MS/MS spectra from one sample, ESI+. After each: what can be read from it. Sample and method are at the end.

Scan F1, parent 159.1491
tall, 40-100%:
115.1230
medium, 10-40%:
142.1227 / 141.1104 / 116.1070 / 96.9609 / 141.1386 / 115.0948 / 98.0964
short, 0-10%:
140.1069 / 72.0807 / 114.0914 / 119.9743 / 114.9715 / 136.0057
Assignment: Assigned ions: 142.1227 C8H16NO+, 141.1386 C8H17N2+, 116.1070 C6H14NO+, 115.1230 C6H15N2+, 98.0964 C6H12N+, 72.0807 C4H10N+. Likely formula C8H18N2O ([M+H]+, ion C8H19N2O+). It comes off at 2.4 min.

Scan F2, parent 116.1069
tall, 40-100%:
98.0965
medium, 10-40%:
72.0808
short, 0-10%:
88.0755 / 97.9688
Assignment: Ion formula C6H14NO+; adduct and structure open. It comes off at 3.3 min.

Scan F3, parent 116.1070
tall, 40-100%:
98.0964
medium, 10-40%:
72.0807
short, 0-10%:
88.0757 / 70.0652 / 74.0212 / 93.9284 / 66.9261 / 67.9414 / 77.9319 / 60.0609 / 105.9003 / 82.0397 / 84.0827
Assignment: Assigned ions: 98.0964 C6H12N+, 88.0757 C4H10NO+, 72.0807 C4H10N+, 70.0652 C4H8N+. Ion formula C6H14NO+; adduct and structure open. It comes off at 2.2 min.

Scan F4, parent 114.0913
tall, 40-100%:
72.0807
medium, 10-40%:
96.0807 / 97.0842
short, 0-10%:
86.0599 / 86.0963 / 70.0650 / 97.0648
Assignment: Ion formula C6H12NO+; adduct and structure open. It comes off at 1.8 min.

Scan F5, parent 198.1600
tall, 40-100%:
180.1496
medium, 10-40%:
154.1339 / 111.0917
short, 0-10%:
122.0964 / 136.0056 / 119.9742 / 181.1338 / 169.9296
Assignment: Ion formula C10H20N3O+; adduct and structure open. It comes off at 2.7 min.

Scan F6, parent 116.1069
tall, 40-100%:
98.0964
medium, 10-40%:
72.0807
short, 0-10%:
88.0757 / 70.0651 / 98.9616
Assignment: Peaks explained: 98.0964 C6H12N+, 88.0757 C4H10NO+, 72.0807 C4H10N+. Ion formula C6H14NO+; adduct and structure open. It comes off at 2.8 min.

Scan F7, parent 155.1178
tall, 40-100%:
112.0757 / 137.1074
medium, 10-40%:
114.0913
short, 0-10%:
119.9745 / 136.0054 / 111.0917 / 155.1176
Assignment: Peaks explained: 137.1074 C8H13N2+, 112.0757 C6H10NO+. Ion formula C8H15N2O+; adduct and structure open. It comes off at 2.2 min.

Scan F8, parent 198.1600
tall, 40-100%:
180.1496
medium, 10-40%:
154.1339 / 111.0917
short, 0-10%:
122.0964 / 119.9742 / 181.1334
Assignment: Ion formula C10H20N3O+; adduct and structure open. It comes off at 2.1 min.

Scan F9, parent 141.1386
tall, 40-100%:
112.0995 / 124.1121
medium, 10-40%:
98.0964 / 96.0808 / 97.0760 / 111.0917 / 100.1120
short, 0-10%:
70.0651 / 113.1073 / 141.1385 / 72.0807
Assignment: Likely formula C8H16N2 ([M+H]+, ion C8H17N2+). It comes off at 2.5 min.

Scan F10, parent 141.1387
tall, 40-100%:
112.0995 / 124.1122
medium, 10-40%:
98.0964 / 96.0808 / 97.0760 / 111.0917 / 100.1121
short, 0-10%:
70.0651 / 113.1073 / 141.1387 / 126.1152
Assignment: Likely formula C8H16N2 ([M+H]+, ion C8H17N2+). It comes off at 3.1 min.

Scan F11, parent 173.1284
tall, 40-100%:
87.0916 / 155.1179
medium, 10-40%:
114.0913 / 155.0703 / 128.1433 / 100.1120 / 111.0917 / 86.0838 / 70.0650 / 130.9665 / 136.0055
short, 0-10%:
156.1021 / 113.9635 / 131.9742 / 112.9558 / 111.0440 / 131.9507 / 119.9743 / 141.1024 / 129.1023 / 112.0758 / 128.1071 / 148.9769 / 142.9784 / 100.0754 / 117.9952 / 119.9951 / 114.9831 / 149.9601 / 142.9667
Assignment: Peaks explained: 155.1179 C8H15N2O+, 87.0916 C4H11N2+. Likely formula C8H16N2O2 ([M+H]+, ion C8H17N2O2+). It comes off at 2.6 min.

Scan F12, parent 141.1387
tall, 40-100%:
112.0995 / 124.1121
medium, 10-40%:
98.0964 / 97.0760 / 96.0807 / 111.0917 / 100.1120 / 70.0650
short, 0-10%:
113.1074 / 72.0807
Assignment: Likely formula C8H16N2 ([M+H]+, ion C8H17N2+). It comes off at 2.0 min.

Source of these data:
Source given for the study: environmental samples
Acquired on: LTQ Orbitrap Velos Pro
Study design: Stream water from hydraulic-fracturing-impacted and unimpacted streams was amended with the biocide DBNPA and incubated in microcosms. The study looks for DBNPA degradation products and brominated by-products over time in biotic and abiotic microcosms.
Run details: material: stream water; health: hydraulic fracturing unimpacted; treatment: DBNPA biocide; microcosm type: abiotic; setting: West Elk stream; time: day 28
Dataset: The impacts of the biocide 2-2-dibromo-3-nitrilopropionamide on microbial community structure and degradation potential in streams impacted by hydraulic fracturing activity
